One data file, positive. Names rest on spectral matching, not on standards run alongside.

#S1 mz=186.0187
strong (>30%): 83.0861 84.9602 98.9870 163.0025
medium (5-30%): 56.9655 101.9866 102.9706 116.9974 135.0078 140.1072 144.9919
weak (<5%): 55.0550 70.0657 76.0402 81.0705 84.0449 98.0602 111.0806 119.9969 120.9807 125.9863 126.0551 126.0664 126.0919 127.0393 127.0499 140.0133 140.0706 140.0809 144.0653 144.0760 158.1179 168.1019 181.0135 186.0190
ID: Unknown. Elutes at 3.3 min.

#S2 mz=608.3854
strong (>30%): 89.0602 [C4H9O2+] 133.0861 [C6H13O3+]
medium (5-30%): 87.0446 [C4H7O2+] 177.1123 [C8H17O4+] 221.1382 [C10H21O5+] 591.3577
weak (<5%): 73.0653 [C4H9O+] 81.0029 131.0702 149.1178 175.0972 219.9887 309.1907 [C14H29O7+] 445.3643 537.2526
ID: Level 3: C26H54O14 | [M+NH4]+ | HO-PEG13-OH or isomer | C(COCCOCCOCCOCCOCCOCCOCCO)OCCOCCOCCOCCOCCO. Elutes at 3.3 min.

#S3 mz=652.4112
strong (>30%): 89.0602 [C4H9O2+] 133.0860 [C6H13O3+]
medium (5-30%): 87.0445 [C4H7O2+] 131.0706 [C6H11O3+] 177.1121 [C8H17O4+]
weak (<5%): 51.0396 92.0353 149.9152 221.1384 [C10H21O5+] 480.4326 496.2597 535.7830 635.3880 [C28H59O15+ loss of NH3]
ID: C28H58O15, [M+NH4]+: HO-PEG14-OH or an isomer (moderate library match). C(COCCOCCOCCOCCOCCOCCOCCOCCOCCOCCOCCOCCO)OCCO. Elutes at 3.4 min.

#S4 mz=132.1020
strong (>30%): 71.0497 [C4H7O+ loss of C2H7NO] 86.0969 [C5H12N+ loss of CH2O2] 114.0917 [C6H12NO+ loss of H2O] 132.1022 [C6H14NO2+ (precursor)]
medium (5-30%): 58.0659 [C3H8N+ loss of C3H6O2] 61.0404 70.0659 [C4H8N+ loss of C2H6O2] 72.0448 [C3H6NO+ loss of C3H8O] 72.0812 [C4H10N+ loss of C2H4O2] 86.0605 [C4H8NO+ loss of C2H6O] 87.0445 [C4H7O2+ loss of C2H7N] 87.0557 89.0711 90.0552 [C3H8NO2+ loss of C3H6] 96.0812 [C6H10N+ loss of 2 H2O] 104.0496 114.0552
weak (<5%): 53.0392 54.9530 54.9558 69.0706 71.0609 90.0372 104.0562
ID: C6H14NO2+; most likely C6H13NO2 as [M+H]+. No structure assigned. Class: Carboxylic acids and derivatives. Estimated probability 0.98. Elutes at 3.4 min.

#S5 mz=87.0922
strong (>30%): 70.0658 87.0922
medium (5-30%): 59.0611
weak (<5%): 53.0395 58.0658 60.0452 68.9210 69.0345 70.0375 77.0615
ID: No confident match or formula. Elutes at 3.6 min.

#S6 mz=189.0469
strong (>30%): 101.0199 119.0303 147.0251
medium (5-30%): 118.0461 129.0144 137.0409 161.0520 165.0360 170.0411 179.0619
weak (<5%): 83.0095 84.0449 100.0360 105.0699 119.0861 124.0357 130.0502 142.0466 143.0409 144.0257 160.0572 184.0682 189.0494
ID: No annotation. Elutes at 3.7 min.

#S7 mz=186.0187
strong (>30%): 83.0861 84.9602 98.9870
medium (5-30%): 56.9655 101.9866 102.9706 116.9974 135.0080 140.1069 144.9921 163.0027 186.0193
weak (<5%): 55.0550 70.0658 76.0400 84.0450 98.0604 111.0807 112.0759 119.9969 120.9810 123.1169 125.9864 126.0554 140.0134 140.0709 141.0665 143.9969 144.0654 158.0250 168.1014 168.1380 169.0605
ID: Unknown. Elutes at 3.7 min.

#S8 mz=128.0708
strong (>30%): 57.0455 82.0657 [C5H8N+ loss of CH2O2] 86.0605 [C4H8NO+ loss of C2H2O] 100.0762 [C5H10NO+ loss of CO] 111.0919 128.0708 [C6H10NO2+ (precursor)]
medium (5-30%): 55.0550 [C4H7+ loss of C2H3NO2] 58.0659 [C3H8N+ loss of C3H2O2] 70.0658 [C4H8N+ loss of C2H2O2] 72.0450 [C3H6NO+ loss of C3H4O] 72.0814 [C4H10N+ loss of C2O2] 83.0609 83.0860 84.0814 [C5H10N+ loss of CO2] 85.0767 93.0703 100.0870 110.0602 [C6H8NO+ loss of H2O]
weak (<5%): 55.0187 56.0503 57.0707 58.0293 68.0499 69.0343 [C4H5O+ loss of C2H5NO] 71.0496 72.9289 74.0720 80.0501 83.0496 85.0848 110.0966 111.0443 111.0557 124.9578
ID: Ion formula C6H10NO2+; adduct and structure open. Estimated probability 0.92. Elutes at 3.8 min.

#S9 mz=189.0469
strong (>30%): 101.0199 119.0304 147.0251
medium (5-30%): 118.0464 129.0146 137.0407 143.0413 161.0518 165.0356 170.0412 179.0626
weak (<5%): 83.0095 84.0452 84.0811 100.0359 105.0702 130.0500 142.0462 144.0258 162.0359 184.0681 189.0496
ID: Unassigned. Elutes at 3.8 min.

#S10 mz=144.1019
strong (>30%): 98.0604 [C5H8NO+ loss of C2H6O] 98.0968 [C6H12N+ loss of CH2O2] 144.1019 [C7H14NO2+ (precursor)]
medium (5-30%): 56.0502 [C3H6N+ loss of C4H8O2] 69.0342 [C4H5O+ loss of C3H9NO] 70.0658 [C4H8N+ loss of C3H6O2] 84.0450 [C4H6NO+ loss of C3H8O] 84.0812 [C5H10N+ loss of C2H4O2] 102.0553 [C4H8NO2+ loss of C3H6] 113.0297 126.0373 126.0915 [C7H12NO+ loss of H2O] 139.0294
weak (<5%): 55.0186 55.0551 59.0612 81.0705 85.0655 126.0551
ID: Ion formula C7H14NO2+; adduct and structure open. Estimated probability 1.00. Elutes at 3.8 min.

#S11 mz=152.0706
strong (>30%): 110.0604 [C6H8NO+ loss of C2H2O] 124.0756 [C7H10NO+ loss of CO] 134.0600 [C8H8NO+ loss of H2O] 152.0703 [C8H10NO2+ (precursor)]
medium (5-30%): 82.0655 [C5H8N+ loss of C3H2O2] 83.0608 86.0603 [C4H8NO+ loss of C4H2O] 88.0047 95.0607 96.0448 [C5H6NO+ loss of C3H4O] 106.0655 [C7H8N+ loss of CH2O2] 107.0496 [C7H7O+ loss of CH3NO] 107.0607 109.0765 110.0716 124.0867 125.0702 134.0706 135.0438 [C8H7O2+ loss of NH3]
weak (<5%): 61.0404 72.0420 79.0547 [C6H7+ loss of C2H3NO2] 81.0339 [C5H5O+ loss of C3H5NO] 95.0131 [C5H3O2+ loss of C3H7N] 95.0496 [C6H7O+ loss of C2H3NO] 96.0886 105.0040 109.0650 [C7H9O+ loss of HNCO] 111.0553 129.0207 134.0965 135.0086 135.0543 137.0818
ID: Ion formula C8H10NO2+; adduct and structure open. Estimated probability 1.00. Elutes at 3.9 min.

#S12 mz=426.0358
strong (>30%): 108.0447 [C6H6NO+] 156.0114 [C6H6NO2S+] 329.0256 [C10H11N5O4S2+•]
medium (5-30%): 68.0502 [C4H6N+] 92.0499 [C6H6N+] 93.0578 116.0279 [C3H6N3S+] 156.0808 [C11H10N+] 311.0147 426.0358 [C15H16N5O4S3+ (precursor)]
weak (<5%): 65.0393 110.0604 140.0165 166.0646 182.0843 183.0915 247.0536 263.0482 275.0602
ID: C15H16N5O4S3+; most likely C15H15N5O4S3 as [M+H]+. No structure assigned. Class: Benzene and substituted derivatives. Estimated probability 0.99. Elutes at 4.0 min.
Candidates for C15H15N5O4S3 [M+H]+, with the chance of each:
Cc1nnc(NS(=O)(=O)c2ccc(NS(=O)(=O)c3ccc(N)cc3)cc2)s1 (in silico), p=0.22
other, p=0.78

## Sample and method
MS platform: Q Exactive Plus
Run type: standard
Material: carnitine standard
Method: positive mode, Q Exactive Plus
Data set: Swab revision data redo 11 22 2022 backup data
Accession: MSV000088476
